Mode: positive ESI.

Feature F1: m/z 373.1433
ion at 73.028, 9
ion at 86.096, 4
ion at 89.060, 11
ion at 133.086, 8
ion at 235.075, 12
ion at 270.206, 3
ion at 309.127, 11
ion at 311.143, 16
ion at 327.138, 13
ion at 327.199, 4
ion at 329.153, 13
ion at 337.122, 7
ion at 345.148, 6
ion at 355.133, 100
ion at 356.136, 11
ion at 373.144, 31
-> Level 4: C24H21O4+. Eluted at 172 s.
Annotated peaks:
  373.144 precursor
  355.133 C24H19O3+
  345.148 C23H21O3+
  337.122 C24H17O2+
  329.153 C23H21O2+
  327.138 C23H19O2+
  311.143 C23H19O+
  309.127 C23H17O+
  235.075 C16H11O2+
  73.028 C3H5O2+

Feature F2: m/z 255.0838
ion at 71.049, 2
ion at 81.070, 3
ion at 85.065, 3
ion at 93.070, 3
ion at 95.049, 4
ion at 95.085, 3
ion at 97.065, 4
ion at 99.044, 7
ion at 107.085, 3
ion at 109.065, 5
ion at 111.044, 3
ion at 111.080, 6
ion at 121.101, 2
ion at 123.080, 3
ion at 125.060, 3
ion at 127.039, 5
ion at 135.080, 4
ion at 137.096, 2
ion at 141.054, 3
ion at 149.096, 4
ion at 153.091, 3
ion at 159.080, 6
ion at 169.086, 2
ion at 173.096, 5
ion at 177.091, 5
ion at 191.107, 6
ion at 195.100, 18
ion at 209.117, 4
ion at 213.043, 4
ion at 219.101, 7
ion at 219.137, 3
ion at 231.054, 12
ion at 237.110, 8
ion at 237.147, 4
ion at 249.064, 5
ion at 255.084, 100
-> The ion is C10H16NaO6+. This ion alone may not settle the call. Eluted at 172 s.
Annotated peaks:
  255.084 precursor
  169.086 C9H13O3+
  153.091 C9H13O2+
  141.054 C7H9O3+
  137.096 C9H13O+
  135.080 C9H11O+
  127.039 C6H7O3+
  125.060 C7H9O2+
  123.080 C8H11O+
  111.080 C7H11O+
  111.044 C6H7O2+
  109.065 C7H9O+
  107.085 C8H11+
  99.044 C5H7O2+
  97.065 C6H9O+
  95.085 C7H11+
  95.049 C6H7O+
  93.070 C7H9+
  85.065 C5H9O+
  81.070 C6H9+
  71.049 C4H7O+

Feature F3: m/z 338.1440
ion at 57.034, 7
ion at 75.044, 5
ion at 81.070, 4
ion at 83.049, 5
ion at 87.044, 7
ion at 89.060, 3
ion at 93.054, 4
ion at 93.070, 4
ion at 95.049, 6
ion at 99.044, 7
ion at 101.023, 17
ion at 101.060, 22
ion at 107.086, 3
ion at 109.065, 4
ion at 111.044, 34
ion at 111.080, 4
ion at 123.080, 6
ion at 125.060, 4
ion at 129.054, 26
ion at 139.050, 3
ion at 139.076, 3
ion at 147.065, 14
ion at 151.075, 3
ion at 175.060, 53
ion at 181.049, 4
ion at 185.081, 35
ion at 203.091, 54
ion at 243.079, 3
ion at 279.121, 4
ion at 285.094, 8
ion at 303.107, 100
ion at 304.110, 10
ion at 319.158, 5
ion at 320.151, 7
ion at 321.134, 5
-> Likely formula C13H20O9 ([M+NH4]+, ion C13H24NO9+). Eluted at 165 s.
Annotated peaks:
  303.107 C13H19O8+
  203.091 C9H15O5+
  185.081 C9H13O4+
  181.049 C9H9O4+
  175.060 C7H11O5+
  147.065 C6H11O4+
  129.054 C6H9O3+
  123.080 C8H11O+
  111.044 C6H7O2+
  109.065 C7H9O+
  101.060 C5H9O2+
  101.023 C4H5O3+
  99.044 C5H7O2+
  95.049 C6H7O+
  87.044 C4H7O2+
  83.049 C5H7O+
  75.044 C3H7O2+
  57.034 C3H5O+

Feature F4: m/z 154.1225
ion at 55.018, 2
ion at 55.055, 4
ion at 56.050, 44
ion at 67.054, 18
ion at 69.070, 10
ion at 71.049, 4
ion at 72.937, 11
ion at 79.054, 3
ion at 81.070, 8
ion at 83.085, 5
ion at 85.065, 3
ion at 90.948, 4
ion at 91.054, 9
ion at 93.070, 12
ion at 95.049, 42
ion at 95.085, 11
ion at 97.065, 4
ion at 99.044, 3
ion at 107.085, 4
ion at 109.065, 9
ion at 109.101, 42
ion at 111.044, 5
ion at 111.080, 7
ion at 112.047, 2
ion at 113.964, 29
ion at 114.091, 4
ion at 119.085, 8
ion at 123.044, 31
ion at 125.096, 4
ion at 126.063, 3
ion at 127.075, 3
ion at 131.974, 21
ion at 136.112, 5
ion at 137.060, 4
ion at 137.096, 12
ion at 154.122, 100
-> The ion is C9H16NO+. Eluted at 169 s.
Annotated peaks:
  154.122 precursor
  137.096 C9H13O+
  136.112 C9H14N+
  125.096 C8H13O+
  119.085 C9H11+
  114.091 C6H12NO+
  111.080 C7H11O+
  109.101 C8H13+
  109.065 C7H9O+
  107.085 C8H11+
  97.065 C6H9O+
  95.085 C7H11+
  95.049 C6H7O+
  93.070 C7H9+
  91.054 C7H7+
  85.065 C5H9O+
  83.085 C6H11+
  81.070 C6H9+
  79.054 C6H7+
  71.049 C4H7O+
  69.070 C5H9+
  67.054 C5H7+
  56.050 C3H6N+
  55.055 C4H7+
  55.018 C3H3O+

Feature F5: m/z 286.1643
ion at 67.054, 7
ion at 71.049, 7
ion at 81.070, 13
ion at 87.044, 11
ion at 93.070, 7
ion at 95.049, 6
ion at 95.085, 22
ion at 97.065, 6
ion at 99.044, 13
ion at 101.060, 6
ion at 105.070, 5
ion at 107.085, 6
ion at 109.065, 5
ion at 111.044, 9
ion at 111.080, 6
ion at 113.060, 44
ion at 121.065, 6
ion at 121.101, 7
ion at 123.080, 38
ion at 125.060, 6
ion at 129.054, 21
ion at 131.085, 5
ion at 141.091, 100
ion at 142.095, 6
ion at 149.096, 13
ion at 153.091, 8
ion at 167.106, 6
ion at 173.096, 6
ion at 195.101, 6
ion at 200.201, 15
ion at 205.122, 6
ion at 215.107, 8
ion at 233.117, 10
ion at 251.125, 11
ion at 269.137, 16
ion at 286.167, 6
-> The ion is C14H24NO5+. Eluted at 180 s.
Annotated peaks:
  286.167 precursor
  269.137 C14H21O5+
  233.117 C14H17O3+
  215.107 C14H15O2+
  205.122 C13H17O2+
  195.101 C11H15O3+
  173.096 C12H13O+
  167.106 C10H15O2+
  153.091 C9H13O2+
  149.096 C10H13O+
  141.091 C8H13O2+
  131.085 C10H11+
  129.054 C6H9O3+
  125.060 C7H9O2+
  123.080 C8H11O+
  121.101 C9H13+
  121.065 C8H9O+
  113.060 C6H9O2+
  111.080 C7H11O+
  111.044 C6H7O2+
  109.065 C7H9O+
  107.085 C8H11+
  105.070 C8H9+
  101.060 C5H9O2+
  99.044 C5H7O2+
  97.065 C6H9O+
  95.085 C7H11+
  95.049 C6H7O+
  93.070 C7H9+
  87.044 C4H7O2+
  81.070 C6H9+
  71.049 C4H7O+
  67.054 C5H7+

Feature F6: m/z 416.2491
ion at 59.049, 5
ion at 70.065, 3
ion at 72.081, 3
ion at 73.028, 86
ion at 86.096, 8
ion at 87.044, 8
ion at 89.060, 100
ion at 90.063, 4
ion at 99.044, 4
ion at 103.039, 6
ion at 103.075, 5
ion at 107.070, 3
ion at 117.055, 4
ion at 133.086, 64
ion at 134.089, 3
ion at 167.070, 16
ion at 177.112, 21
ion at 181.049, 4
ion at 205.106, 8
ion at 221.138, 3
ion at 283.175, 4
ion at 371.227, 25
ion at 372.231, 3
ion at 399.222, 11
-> Likely formula C17H34O10 ([M+NH4]+, ion C17H38NO10+). Eluted at 182 s.
Chance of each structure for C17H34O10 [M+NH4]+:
  O=COCCOCCOCCOCCOCCOCCOCCOCCO (in silico) (13%)
  O=C(O)CCOCCOCCOCCOCCOCCOCCOCCO (6%)
  COC(=O)COCCOCCOCCOCCOCCOCCOCCO (3%)
  something else (78%)
Annotated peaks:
  399.222 C17H35O10+
  371.227 C16H35O9+
  205.106 C9H17O5+
  181.049 C9H9O4+
  177.112 C8H17O4+
  167.070 C9H11O3+
  133.086 C6H13O3+
  103.075 C5H11O2+
  103.039 C4H7O3+
  89.060 C4H9O2+
  87.044 C4H7O2+
  73.028 C3H5O2+
  59.049 C3H7O+

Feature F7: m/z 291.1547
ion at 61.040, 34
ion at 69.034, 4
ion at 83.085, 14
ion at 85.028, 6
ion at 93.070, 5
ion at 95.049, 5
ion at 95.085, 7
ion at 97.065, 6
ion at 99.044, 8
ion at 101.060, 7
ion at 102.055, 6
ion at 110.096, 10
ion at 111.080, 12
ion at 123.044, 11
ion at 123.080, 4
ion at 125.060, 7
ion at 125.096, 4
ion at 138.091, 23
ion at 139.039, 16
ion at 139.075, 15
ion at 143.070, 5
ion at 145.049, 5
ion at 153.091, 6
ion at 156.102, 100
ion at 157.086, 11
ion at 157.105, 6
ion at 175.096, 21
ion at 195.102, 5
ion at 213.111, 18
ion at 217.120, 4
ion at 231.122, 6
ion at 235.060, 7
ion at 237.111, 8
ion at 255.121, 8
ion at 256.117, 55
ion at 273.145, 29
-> Best ion formula, uncertain: C12H23N2O6+. Eluted at 166 s.
Annotated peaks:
  273.145 C12H21N2O5+
  256.117 C12H18NO5+
  231.122 C11H19O5+
  213.111 C11H17O4+
  195.102 C11H15O3+
  175.096 C8H15O4+
  157.086 C8H13O3+
  156.102 C8H14NO2+
  153.091 C9H13O2+
  145.049 C6H9O4+
  143.070 C7H11O3+
  139.075 C8H11O2+
  139.039 C7H7O3+
  138.091 C8H12NO+
  125.096 C8H13O+
  125.060 C7H9O2+
  123.080 C8H11O+
  123.044 C7H7O2+
  111.080 C7H11O+
  110.096 C7H12N+
  102.055 C4H8NO2+
  101.060 C5H9O2+
  99.044 C5H7O2+
  97.065 C6H9O+
  95.085 C7H11+
  95.049 C6H7O+
  93.070 C7H9+
  85.028 C4H5O2+
  83.085 C6H11+
  69.034 C4H5O+

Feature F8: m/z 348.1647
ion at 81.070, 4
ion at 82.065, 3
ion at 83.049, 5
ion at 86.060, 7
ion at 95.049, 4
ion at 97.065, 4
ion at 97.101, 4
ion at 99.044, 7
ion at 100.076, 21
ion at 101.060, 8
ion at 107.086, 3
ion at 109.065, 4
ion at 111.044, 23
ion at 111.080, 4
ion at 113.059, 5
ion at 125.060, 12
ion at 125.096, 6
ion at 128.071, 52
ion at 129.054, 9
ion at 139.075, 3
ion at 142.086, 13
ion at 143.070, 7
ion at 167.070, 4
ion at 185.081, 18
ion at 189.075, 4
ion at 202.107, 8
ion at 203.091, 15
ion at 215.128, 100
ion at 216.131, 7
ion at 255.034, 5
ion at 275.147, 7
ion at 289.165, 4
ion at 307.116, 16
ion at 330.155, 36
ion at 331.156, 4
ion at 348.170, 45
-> The ion is C15H26NO8+. Eluted at 173 s.
Annotated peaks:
  330.155 C15H24NO7+
  289.165 C14H25O6+
  215.128 C11H19O4+
  203.091 C9H15O5+
  202.107 C9H16NO4+
  189.075 C8H13O5+
  185.081 C9H13O4+
  143.070 C7H11O3+
  142.086 C7H12NO2+
  129.054 C6H9O3+
  128.071 C6H10NO2+
  125.096 C8H13O+
  125.060 C7H9O2+
  113.059 C6H9O2+
  111.044 C6H7O2+
  101.060 C5H9O2+
  100.076 C5H10NO+
  99.044 C5H7O2+
  97.101 C7H13+
  97.065 C6H9O+
  86.060 C4H8NO+
  83.049 C5H7O+
  81.070 C6H9+

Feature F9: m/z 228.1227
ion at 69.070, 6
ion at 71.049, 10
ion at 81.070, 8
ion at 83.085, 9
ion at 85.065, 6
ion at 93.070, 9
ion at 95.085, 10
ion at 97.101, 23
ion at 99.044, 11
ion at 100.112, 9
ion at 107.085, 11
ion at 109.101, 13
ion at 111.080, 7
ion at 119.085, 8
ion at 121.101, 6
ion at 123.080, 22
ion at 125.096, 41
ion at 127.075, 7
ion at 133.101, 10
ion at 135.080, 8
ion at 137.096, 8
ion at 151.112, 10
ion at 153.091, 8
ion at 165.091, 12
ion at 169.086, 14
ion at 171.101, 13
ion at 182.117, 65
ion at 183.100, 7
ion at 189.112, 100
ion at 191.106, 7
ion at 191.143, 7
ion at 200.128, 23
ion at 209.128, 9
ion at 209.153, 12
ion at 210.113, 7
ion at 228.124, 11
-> The ion is C11H18NO4+. Eluted at 173 s.
Annotated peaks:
  228.124 precursor
  210.113 C11H16NO3+
  200.128 C10H18NO3+
  189.112 C9H17O4+
  182.117 C10H16NO2+
  171.101 C9H15O3+
  169.086 C9H13O3+
  165.091 C10H13O2+
  153.091 C9H13O2+
  151.112 C10H15O+
  137.096 C9H13O+
  135.080 C9H11O+
  133.101 C10H13+
  127.075 C7H11O2+
  125.096 C8H13O+
  123.080 C8H11O+
  121.101 C9H13+
  119.085 C9H11+
  111.080 C7H11O+
  109.101 C8H13+
  107.085 C8H11+
  100.112 C6H14N+
  99.044 C5H7O2+
  97.101 C7H13+
  95.085 C7H11+
  93.070 C7H9+
  85.065 C5H9O+
  83.085 C6H11+
  81.070 C6H9+
  71.049 C4H7O+
  69.070 C5H9+

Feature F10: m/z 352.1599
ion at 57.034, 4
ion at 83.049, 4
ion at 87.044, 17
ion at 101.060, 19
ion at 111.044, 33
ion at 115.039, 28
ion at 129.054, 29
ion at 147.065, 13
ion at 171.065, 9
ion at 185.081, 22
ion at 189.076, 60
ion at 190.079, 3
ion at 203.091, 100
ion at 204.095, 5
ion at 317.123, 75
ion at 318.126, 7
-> Likely formula C14H22O9 ([M+NH4]+, ion C14H26NO9+). Class: Glycerolipids. Eluted at 177 s.
Annotated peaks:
  317.123 C14H21O8+
  203.091 C9H15O5+
  189.076 C8H13O5+
  185.081 C9H13O4+
  171.065 C8H11O4+
  147.065 C6H11O4+
  129.054 C6H9O3+
  115.039 C5H7O3+
  111.044 C6H7O2+
  101.060 C5H9O2+
  87.044 C4H7O2+
  83.049 C5H7O+
  57.034 C3H5O+

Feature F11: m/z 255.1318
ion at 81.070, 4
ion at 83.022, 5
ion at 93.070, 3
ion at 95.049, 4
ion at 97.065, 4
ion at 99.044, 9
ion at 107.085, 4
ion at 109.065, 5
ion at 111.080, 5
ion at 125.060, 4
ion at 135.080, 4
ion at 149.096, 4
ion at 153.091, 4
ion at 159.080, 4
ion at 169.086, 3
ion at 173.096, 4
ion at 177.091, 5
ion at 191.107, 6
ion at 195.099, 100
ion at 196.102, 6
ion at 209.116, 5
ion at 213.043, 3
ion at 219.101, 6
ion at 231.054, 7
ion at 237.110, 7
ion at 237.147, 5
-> No confident match or formula. Eluted at 170 s.

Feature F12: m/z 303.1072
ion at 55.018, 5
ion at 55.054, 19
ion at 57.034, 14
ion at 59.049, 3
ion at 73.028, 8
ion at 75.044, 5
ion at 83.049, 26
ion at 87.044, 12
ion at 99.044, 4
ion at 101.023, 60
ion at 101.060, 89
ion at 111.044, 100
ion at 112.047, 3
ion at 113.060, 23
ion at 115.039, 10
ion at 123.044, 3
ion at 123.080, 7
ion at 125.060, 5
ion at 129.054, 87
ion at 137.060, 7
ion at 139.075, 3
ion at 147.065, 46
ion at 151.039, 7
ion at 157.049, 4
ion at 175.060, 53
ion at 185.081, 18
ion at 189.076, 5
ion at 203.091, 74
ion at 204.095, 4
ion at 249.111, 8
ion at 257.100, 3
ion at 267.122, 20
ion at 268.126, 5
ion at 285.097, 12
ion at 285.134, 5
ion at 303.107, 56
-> The ion is C13H19O8+. Eluted at 164 s.
Annotated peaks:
  303.107 precursor
  285.097 C13H17O7+
  203.091 C9H15O5+
  189.076 C8H13O5+
  185.081 C9H13O4+
  175.060 C7H11O5+
  157.049 C7H9O4+
  151.039 C8H7O3+
  147.065 C6H11O4+
  137.060 C8H9O2+
  129.054 C6H9O3+
  125.060 C7H9O2+
  123.080 C8H11O+
  115.039 C5H7O3+
  113.060 C6H9O2+
  111.044 C6H7O2+
  101.060 C5H9O2+
  101.023 C4H5O3+
  99.044 C5H7O2+
  87.044 C4H7O2+
  83.049 C5H7O+
  75.044 C3H7O2+
  73.028 C3H5O2+
  57.034 C3H5O+
  55.054 C4H7+
  55.018 C3H3O+

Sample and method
Source given for the study: built environment
Mass spectrometer: Q Exactive
Study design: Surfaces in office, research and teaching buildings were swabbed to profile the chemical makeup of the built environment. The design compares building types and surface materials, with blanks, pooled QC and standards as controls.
Setting: office building
Material: metal surface swab
Extract: 50% ethanol
Surface location: stair_handrail
Method: C18 positive ESI Q Exactive Plus
Title: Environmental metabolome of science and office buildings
